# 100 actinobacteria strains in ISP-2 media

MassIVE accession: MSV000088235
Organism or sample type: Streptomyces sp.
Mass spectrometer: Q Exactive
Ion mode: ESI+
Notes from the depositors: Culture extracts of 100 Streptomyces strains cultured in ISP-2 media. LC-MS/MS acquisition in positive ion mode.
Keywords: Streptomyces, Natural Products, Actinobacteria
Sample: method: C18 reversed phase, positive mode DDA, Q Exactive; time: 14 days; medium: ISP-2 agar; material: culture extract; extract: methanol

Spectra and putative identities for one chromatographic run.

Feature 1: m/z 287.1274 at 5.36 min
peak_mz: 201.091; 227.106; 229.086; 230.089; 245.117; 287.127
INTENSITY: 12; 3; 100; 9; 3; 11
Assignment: Composition C17H19O4+; not identified further.
Annotated peaks: 201.091: C13H13O2+ (loss of C4H6O2); 229.086: C14H13O3+ (loss of C3H6O); 287.127: C17H19O4+ (precursor)

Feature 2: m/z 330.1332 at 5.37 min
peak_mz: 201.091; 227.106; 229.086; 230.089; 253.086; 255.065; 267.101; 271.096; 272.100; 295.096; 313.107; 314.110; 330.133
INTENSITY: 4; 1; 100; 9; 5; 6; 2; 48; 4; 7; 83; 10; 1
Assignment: Composition C18H20NO5+; not identified further.
Annotated peaks: 229.086: C14H13O3+ (loss of C4H7NO2); 253.086: C16H13O3+ (loss of C2H7NO2); 255.065: C15H11O4+ (loss of C3H9NO); 271.096: C16H15O4+ (loss of C2H5NO); 295.096: C18H15O4+ (loss of H2O + NH3); 313.107: C18H17O5+ (loss of NH3); 330.133: C18H20NO5+ (precursor)

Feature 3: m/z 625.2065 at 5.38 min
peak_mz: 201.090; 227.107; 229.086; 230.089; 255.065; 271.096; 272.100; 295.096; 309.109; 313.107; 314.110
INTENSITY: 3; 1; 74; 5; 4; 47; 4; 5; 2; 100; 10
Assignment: Composition C36H33O10+; not identified further.
Annotated peaks: 229.086: C14H13O3+; 271.096: C16H15O4+; 295.096: C18H15O4+; 313.107: C18H17O5+

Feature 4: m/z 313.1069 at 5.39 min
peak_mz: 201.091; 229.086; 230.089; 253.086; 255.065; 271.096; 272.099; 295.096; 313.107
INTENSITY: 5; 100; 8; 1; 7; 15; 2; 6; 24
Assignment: Composition C18H17O5+; not identified further.
Annotated peaks: 201.091: C13H13O2+ (loss of C5H4O3); 229.086: C14H13O3+ (loss of C4H4O2); 255.065: C15H11O4+ (loss of C3H6O); 271.096: C16H15O4+ (loss of C2H2O); 295.096: C18H15O4+ (loss of H2O); 313.107: C18H17O5+ (precursor)

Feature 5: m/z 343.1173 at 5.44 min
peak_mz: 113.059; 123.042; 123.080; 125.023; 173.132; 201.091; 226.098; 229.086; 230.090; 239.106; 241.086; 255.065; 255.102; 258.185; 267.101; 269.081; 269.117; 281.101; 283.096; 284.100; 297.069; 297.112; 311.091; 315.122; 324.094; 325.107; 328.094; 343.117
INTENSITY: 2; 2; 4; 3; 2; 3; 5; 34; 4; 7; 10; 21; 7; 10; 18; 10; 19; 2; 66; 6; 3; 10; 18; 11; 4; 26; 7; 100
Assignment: Composition C19H19O6+; not identified further.
Annotated peaks: 123.080: C8H11O+; 125.023: C6H5O3+; 201.091: C13H13O2+ (loss of C6H6O4); 229.086: C14H13O3+ (loss of C5H6O3); 239.106: C16H15O2+ (loss of C3H4O4); 241.086: C15H13O3+ (loss of C4H6O3); 255.065: C15H11O4+ (loss of C4H8O2); 255.102: C16H15O3+ (loss of C3H4O3); 267.101: C17H15O3+ (loss of C2H4O3); 269.081: C16H13O4+ (loss of C3H6O2); 269.117: C17H17O3+ (loss of C2H2O3); 283.096: C17H15O4+ (loss of C2H4O2); 297.112: C18H17O4+ (loss of CH2O2); 311.091: C18H15O5+ (loss of CH4O); 315.122: C18H19O5+ (loss of CO); 325.107: C19H17O5+ (loss of H2O); 328.094: C18H16O6+•; 343.117: C19H19O6+ (precursor)

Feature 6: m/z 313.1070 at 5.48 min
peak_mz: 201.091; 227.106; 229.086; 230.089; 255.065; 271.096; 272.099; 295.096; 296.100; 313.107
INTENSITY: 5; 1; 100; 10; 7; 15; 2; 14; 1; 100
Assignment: Composition C18H17O5+; not identified further.
Annotated peaks: 201.091: C13H13O2+ (loss of C5H4O3); 229.086: C14H13O3+ (loss of C4H4O2); 255.065: C15H11O4+ (loss of C3H6O); 271.096: C16H15O4+ (loss of C2H2O); 295.096: C18H15O4+ (loss of H2O); 313.107: C18H17O5+ (precursor)

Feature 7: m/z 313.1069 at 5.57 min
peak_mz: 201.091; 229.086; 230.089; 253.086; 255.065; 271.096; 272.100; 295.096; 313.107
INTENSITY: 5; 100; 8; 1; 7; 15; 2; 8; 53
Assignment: Composition C18H17O5+; not identified further.
Annotated peaks: 201.091: C13H13O2+ (loss of C5H4O3); 229.086: C14H13O3+ (loss of C4H4O2); 255.065: C15H11O4+ (loss of C3H6O); 271.096: C16H15O4+ (loss of C2H2O); 295.096: C18H15O4+ (loss of H2O); 313.107: C18H17O5+ (precursor)

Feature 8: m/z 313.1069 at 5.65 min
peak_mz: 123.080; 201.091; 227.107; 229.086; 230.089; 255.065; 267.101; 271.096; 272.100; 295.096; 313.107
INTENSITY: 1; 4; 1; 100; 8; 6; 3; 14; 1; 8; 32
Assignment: Composition C18H17O5+; not identified further.
Annotated peaks: 201.091: C13H13O2+ (loss of C5H4O3); 229.086: C14H13O3+ (loss of C4H4O2); 255.065: C15H11O4+ (loss of C3H6O); 271.096: C16H15O4+ (loss of C2H2O); 295.096: C18H15O4+ (loss of H2O); 313.107: C18H17O5+ (precursor)

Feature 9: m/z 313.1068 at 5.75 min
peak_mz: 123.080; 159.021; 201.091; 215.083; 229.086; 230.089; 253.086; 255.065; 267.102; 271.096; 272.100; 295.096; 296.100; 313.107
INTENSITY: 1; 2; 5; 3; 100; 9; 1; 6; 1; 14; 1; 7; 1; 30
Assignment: Composition C18H17O5+; not identified further.
Annotated peaks: 201.091: C13H13O2+ (loss of C5H4O3); 229.086: C14H13O3+ (loss of C4H4O2); 255.065: C15H11O4+ (loss of C3H6O); 271.096: C16H15O4+ (loss of C2H2O); 295.096: C18H15O4+ (loss of H2O); 313.107: C18H17O5+ (precursor)

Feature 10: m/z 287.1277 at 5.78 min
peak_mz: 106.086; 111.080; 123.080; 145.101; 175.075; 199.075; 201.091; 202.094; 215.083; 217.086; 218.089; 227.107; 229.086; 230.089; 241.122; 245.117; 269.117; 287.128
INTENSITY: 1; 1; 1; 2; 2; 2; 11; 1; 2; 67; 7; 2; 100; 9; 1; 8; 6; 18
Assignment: Composition C17H19O4+; not identified further.
Annotated peaks: 201.091: C13H13O2+ (loss of C4H6O2); 217.086: C13H13O3+ (loss of C4H6O); 229.086: C14H13O3+ (loss of C3H6O); 245.117: C15H17O3+ (loss of C2H2O); 269.117: C17H17O3+ (loss of H2O); 287.128: C17H19O4+ (precursor)

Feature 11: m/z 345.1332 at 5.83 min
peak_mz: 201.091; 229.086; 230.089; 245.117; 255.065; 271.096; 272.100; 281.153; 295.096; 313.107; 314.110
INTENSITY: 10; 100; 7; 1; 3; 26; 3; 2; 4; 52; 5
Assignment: Likely formula C19H20O6 ([M+H]+, ion C19H21O6+).
Annotated peaks: 201.091: C13H13O2+ (loss of C6H8O4); 229.086: C14H13O3+ (loss of C5H8O3); 271.096: C16H15O4+ (loss of C3H6O2); 313.107: C18H17O5+ (loss of CH4O)

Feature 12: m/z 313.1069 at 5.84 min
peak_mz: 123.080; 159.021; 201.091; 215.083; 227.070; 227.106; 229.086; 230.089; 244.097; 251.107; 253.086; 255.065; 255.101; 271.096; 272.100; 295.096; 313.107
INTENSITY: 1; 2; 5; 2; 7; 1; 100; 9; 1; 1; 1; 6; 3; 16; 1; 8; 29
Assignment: Composition C18H17O5+; not identified further.
Annotated peaks: 201.091: C13H13O2+ (loss of C5H4O3); 227.070: C14H11O3+ (loss of C4H6O2); 229.086: C14H13O3+ (loss of C4H4O2); 255.065: C15H11O4+ (loss of C3H6O); 271.096: C16H15O4+ (loss of C2H2O); 295.096: C18H15O4+ (loss of H2O); 313.107: C18H17O5+ (precursor)

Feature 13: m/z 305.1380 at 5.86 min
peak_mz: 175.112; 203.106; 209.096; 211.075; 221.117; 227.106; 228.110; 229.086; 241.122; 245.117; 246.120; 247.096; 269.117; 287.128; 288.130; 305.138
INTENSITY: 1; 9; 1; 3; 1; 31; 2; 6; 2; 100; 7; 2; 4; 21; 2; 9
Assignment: Composition C17H21O5+; not identified further.
Annotated peaks: 203.106: C13H15O2+ (loss of C4H6O3); 227.106: C15H15O2+ (loss of C2H6O3); 229.086: C14H13O3+ (loss of C3H8O2); 245.117: C15H17O3+ (loss of C2H4O2); 269.117: C17H17O3+ (loss of 2 H2O); 287.128: C17H19O4+ (loss of H2O); 305.138: C17H21O5+ (precursor)

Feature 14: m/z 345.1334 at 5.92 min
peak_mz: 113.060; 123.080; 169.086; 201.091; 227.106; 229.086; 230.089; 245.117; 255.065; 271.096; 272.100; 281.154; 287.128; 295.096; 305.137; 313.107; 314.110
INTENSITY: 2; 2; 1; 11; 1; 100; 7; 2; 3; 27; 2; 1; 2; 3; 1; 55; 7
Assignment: Likely formula C19H20O6 ([M+H]+, ion C19H21O6+).
Annotated peaks: 201.091: C13H13O2+ (loss of C6H8O4); 229.086: C14H13O3+ (loss of C5H8O3); 271.096: C16H15O4+ (loss of C3H6O2); 313.107: C18H17O5+ (loss of CH4O)

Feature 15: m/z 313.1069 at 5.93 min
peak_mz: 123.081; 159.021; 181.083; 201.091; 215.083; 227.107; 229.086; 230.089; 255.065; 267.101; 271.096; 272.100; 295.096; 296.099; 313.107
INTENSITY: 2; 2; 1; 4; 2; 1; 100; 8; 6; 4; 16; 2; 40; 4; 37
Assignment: Composition C18H17O5+; not identified further.
Annotated peaks: 201.091: C13H13O2+ (loss of C5H4O3); 229.086: C14H13O3+ (loss of C4H4O2); 255.065: C15H11O4+ (loss of C3H6O); 267.101: C17H15O3+ (loss of CH2O2); 271.096: C16H15O4+ (loss of C2H2O); 295.096: C18H15O4+ (loss of H2O); 313.107: C18H17O5+ (precursor)

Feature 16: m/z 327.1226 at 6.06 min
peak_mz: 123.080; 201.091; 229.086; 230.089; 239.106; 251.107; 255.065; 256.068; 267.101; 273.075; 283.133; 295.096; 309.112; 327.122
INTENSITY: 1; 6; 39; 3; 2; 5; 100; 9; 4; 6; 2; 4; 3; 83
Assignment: Composition C19H19O5+; not identified further.
Annotated peaks: 201.091: C13H13O2+ (loss of C6H6O3); 229.086: C14H13O3+ (loss of C5H6O2); 251.107: C17H15O2+ (loss of C2H4O3); 255.065: C15H11O4+ (loss of C4H8O); 267.101: C17H15O3+ (loss of C2H4O2); 273.075: C15H13O5+ (loss of C4H6); 327.122: C19H19O5+ (precursor)

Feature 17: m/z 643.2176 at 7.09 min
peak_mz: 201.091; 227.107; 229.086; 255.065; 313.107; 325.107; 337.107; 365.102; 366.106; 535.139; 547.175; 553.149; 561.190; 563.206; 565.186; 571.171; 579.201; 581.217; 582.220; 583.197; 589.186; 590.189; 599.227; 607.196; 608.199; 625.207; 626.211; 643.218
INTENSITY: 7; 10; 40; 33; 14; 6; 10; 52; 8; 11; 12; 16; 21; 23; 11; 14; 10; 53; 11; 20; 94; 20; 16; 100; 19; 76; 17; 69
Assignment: Likely formula C36H34O11 ([M+H]+, ion C36H35O11+).
Annotated peaks: 201.091: C13H13O2+; 227.107: C15H15O2+; 229.086: C14H13O3+; 255.065: C15H11O4+; 313.107: C18H17O5+; 325.107: C19H17O5+; 337.107: C20H17O5+; 365.102: C21H17O6+; 547.175: C34H27O7+ (loss of C2H8O4); 553.149: C32H25O9+ (loss of C4H10O2); 561.190: C35H29O7+ (loss of CH6O4); 563.206: C35H31O7+ (loss of CH4O4); 565.186: C34H29O8+ (loss of C2H6O3); 579.201: C35H31O8+ (loss of CH2O2 + H2O); 581.217: C35H33O8+ (loss of CH2O3); 583.197: C34H31O9+ (loss of C2H4O2); 589.186: C36H29O8+ (loss of 3 H2O); 599.227: C35H35O9+ (loss of CO2); 607.196: C36H31O9+ (loss of 2 H2O); 625.207: C36H33O10+ (loss of H2O); 643.218: C36H35O11+ (precursor)

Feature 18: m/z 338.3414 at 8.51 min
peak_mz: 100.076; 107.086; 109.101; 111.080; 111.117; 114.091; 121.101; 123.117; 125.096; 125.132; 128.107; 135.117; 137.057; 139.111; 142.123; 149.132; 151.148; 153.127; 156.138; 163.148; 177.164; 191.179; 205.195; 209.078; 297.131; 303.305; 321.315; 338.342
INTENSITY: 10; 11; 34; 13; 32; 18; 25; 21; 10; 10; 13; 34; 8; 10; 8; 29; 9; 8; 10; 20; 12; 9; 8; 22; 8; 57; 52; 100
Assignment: Level 3: C22H43NO | [M+H]+ | FA 22:1 amide or isomer. The chain is known only by its carbons and double bonds.
Annotated peaks: 109.101: C8H13+; 111.117: C8H15+; 114.091: C6H12NO+; 121.101: C9H13+; 123.117: C9H15+; 125.132: C9H17+; 128.107: C7H14NO+; 135.117: C10H15+; 139.111: C9H15O+ (loss of C13H29N); 142.123: C8H16NO+ (loss of C14H28); 149.132: C11H17+ (loss of C11H27NO); 151.148: C11H19+ (loss of C11H25NO); 153.127: C10H17O+ (loss of C12H27N); 156.138: C9H18NO+ (loss of C13H26); 163.148: C12H19+ (loss of C10H25NO); 177.164: C13H21+ (loss of C9H23NO); 303.305: C22H39+ (loss of H2O + NH3); 321.315: C22H41O+ (loss of NH3); 338.342: C22H44NO+ (precursor)

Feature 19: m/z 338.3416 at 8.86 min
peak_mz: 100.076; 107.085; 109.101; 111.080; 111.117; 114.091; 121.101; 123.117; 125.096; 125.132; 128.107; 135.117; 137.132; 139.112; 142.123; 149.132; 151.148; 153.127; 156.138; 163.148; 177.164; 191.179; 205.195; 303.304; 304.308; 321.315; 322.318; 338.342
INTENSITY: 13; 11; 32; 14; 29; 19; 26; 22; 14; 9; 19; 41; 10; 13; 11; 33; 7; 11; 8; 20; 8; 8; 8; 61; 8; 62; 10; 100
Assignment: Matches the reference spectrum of FA 22:1 amide: C22H43NO, ion [M+H]+. Double-bond position and branching are not determined.
Annotated peaks: 109.101: C8H13+; 111.117: C8H15+; 114.091: C6H12NO+; 121.101: C9H13+; 123.117: C9H15+; 125.132: C9H17+; 128.107: C7H14NO+; 135.117: C10H15+; 137.132: C10H17+; 139.112: C9H15O+ (loss of C13H29N); 142.123: C8H16NO+ (loss of C14H28); 149.132: C11H17+ (loss of C11H27NO); 151.148: C11H19+ (loss of C11H25NO); 153.127: C10H17O+ (loss of C12H27N); 156.138: C9H18NO+ (loss of C13H26); 163.148: C12H19+ (loss of C10H25NO); 177.164: C13H21+ (loss of C9H23NO); 303.304: C22H39+ (loss of H2O + NH3); 321.315: C22H41O+ (loss of NH3); 338.342: C22H44NO+ (precursor)

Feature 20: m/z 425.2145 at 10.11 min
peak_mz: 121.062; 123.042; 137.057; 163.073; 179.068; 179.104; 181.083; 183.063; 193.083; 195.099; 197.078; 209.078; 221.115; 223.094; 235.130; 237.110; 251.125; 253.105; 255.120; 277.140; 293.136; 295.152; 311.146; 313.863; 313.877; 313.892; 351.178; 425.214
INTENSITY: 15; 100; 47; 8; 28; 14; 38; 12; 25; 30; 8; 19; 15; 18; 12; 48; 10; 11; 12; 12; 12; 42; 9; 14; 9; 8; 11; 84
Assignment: Likely formula C20H34O8 ([M+Na]+, ion C20H34NaO8+).
Annotated peaks: 121.062: C6H10NaO+; 123.042: C5H8NaO2+; 137.057: C6H10NaO2+; 163.073: C8H12NaO2+; 179.068: C8H12NaO3+; 179.104: C9H16NaO2+; 181.083: C8H14NaO3+; 183.063: C7H12NaO4+; 193.083: C9H14NaO3+; 195.099: C9H16NaO3+; 197.078: C8H14NaO4+; 209.078: C9H14NaO4+; 221.115: C11H18NaO3+; 223.094: C10H16NaO4+; 235.130: C12H20NaO3+ (loss of C8H14O5); 237.110: C11H18NaO4+ (loss of C9H16O4); 251.125: C12H20NaO4+ (loss of C8H14O4); 253.105: C11H18NaO5+ (loss of C9H16O3); 255.120: C11H20NaO5+ (loss of C9H14O3); 277.140: C14H22NaO4+ (loss of C6H12O4); 293.136: C14H22NaO5+ (loss of C6H12O3); 295.152: C14H24NaO5+ (loss of C6H10O3); 311.146: C14H24NaO6+ (loss of C6H10O2); 351.178: C17H28NaO6+ (loss of C3H6O2); 425.214: C20H34NaO8+ (precursor)

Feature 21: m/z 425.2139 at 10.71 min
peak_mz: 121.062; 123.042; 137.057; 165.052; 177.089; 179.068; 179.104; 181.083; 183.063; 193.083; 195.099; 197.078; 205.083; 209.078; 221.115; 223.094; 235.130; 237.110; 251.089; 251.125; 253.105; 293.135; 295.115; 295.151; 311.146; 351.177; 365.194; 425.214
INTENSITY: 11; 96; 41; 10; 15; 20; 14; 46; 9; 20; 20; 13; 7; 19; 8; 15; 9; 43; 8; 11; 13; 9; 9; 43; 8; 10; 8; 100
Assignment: Likely formula C20H34O8 ([M+Na]+, ion C20H34NaO8+).
Annotated peaks: 121.062: C6H10NaO+; 123.042: C5H8NaO2+; 137.057: C6H10NaO2+; 165.052: C7H10NaO3+; 177.089: C9H14NaO2+; 179.068: C8H12NaO3+; 179.104: C9H16NaO2+; 181.083: C8H14NaO3+; 183.063: C7H12NaO4+; 193.083: C9H14NaO3+; 195.099: C9H16NaO3+; 197.078: C8H14NaO4+; 205.083: C10H14NaO3+; 209.078: C9H14NaO4+; 221.115: C11H18NaO3+; 223.094: C10H16NaO4+; 235.130: C12H20NaO3+ (loss of C8H14O5); 237.110: C11H18NaO4+ (loss of C9H16O4); 251.089: C11H16NaO5+ (loss of C9H18O3); 251.125: C12H20NaO4+ (loss of C8H14O4); 253.105: C11H18NaO5+ (loss of C9H16O3); 293.135: C14H22NaO5+ (loss of C6H12O3); 295.115: C13H20NaO6+ (loss of C7H14O2); 295.151: C14H24NaO5+ (loss of C6H10O3); 311.146: C14H24NaO6+ (loss of C6H10O2); 351.177: C17H28NaO6+ (loss of C3H6O2); 365.194: C18H30NaO6+ (loss of C2H4O2); 425.214: C20H34NaO8+ (precursor)
